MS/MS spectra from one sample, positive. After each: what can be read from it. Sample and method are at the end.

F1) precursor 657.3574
strong (>30%): 657.3609 [precursor]
medium (5-30%): 639.4929 415.2311 413.1468 [C19H25O10+] 341.2067 177.0896 165.1269 [C11H17O+] 159.1167 [C12H15+] 125.0548 [C5H10NaO2+] 106.0381
weak (<5%): 453.3513 255.1938 192.1054 97.0626
ID: Ion C35H54NaO10+, likely [M+Na]+ of C35H54O10; structure open. Class: Benzene and substituted derivatives. Another ion of the same compound would help confirm this. Estimated probability 0.90. Retention time: 482 s.

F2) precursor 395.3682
strong (>30%): 395.3656 [precursor]
medium (5-30%): 255.2088 [C19H27+] 199.1472 [C15H19+] 159.1144 [C12H15+] 147.1163 [C11H15+] 145.1002 [C11H13+] 133.1005 [C10H13+] 131.0836 [C10H11+]
weak (<5%): 393.2910 247.2403 [C18H31+] 227.1746 213.1641 [C16H21+] 187.1465 [C14H19+] 129.0682 [C10H9+]
ID: Ion formula C29H47+; adduct and structure open. Class: Steroids and steroid derivatives. Estimated probability 0.93. Retention time: 510 s.

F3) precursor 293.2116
strong (>30%): 293.2105 [precursor]
medium (5-30%): 291.1935 277.2148 276.2086 275.1993 [C18H27O2+] 223.1320 [C13H19O3+] 177.1278 [C12H17O+] 163.1075 159.1161 [C12H15+] 151.1118 [C10H15O+] 149.0941 [C10H13O+] 135.0786 [C9H11O+] 121.0630 [C8H9O+] 95.0482 [C6H7O+]
ID: Ion formula C18H29O3+; adduct and structure open. Estimated probability 0.94. Retention time: 336 s.

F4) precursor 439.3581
strong (>30%): 439.3559 [precursor]
medium (5-30%): 149.0946 [C10H13O+] 119.0839 [C9H11+]
weak (<5%): 421.3474 [C30H45O+] 161.0921 159.1142 [C12H15+] 135.0794 [C9H11O+] 131.0860 [C10H11+] 123.1155 [C9H15+] 123.0811 [C8H11O+] 121.0999 [C9H13+] 109.0982 107.0834 [C8H11+] 95.0964
ID: Ion formula C30H47O2+; adduct and structure open. Estimated probability 0.91. Retention time: 500 s.

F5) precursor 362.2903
strong (>30%): 255.1935 163.0740 [C10H11O2+] 105.0324 [C7H5O+]
medium (5-30%): 273.2043 [C15H29O4+] 256.1959 201.1100 164.0761 130.0581 129.0538 [C6H9O3+] 111.0410 106.0350 101.0581 [C5H9O2+]
weak (<5%): 329.6896 165.0806
ID: Ion C19H40NO5+, likely [M+NH4]+ of C19H36O5; structure open. Class: Fatty Acyls. Estimated probability 0.96. Retention time: 380 s.

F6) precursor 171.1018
strong (>30%): 171.0996 [precursor] 115.0379 [C5H7O3+] 111.0433 [C6H7O2+] 107.0842 [C8H11+] 101.0220 [C4H5O3+]
medium (5-30%): 135.0796 [C9H11O+] 129.0532 [C6H9O3+] 125.0939 [C8H13O+] 108.0890 107.0496 [C7H7O+] 102.0251 99.0431 [C5H7O2+] 97.0292 [C5H5O2+] 91.0527 [C7H7+]
ID: Ion formula C9H15O3+; adduct and structure open. Estimated probability 0.93. Retention time: 241 s.
Candidates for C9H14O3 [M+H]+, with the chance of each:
CC1CC(O)C2CC(=O)OCC12 (0.09)
5-methyl-3-(2-oxobutyl)-dihydrofuran-2-one, CCC(=O)CC1CC(C)OC1=O (0.04)
something else (0.87)

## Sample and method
Sample origin: Homo sapiens
Mass spectrometer: maXis
Preparation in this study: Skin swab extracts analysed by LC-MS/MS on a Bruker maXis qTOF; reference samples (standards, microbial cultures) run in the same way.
Run details: material: skin swab
Title: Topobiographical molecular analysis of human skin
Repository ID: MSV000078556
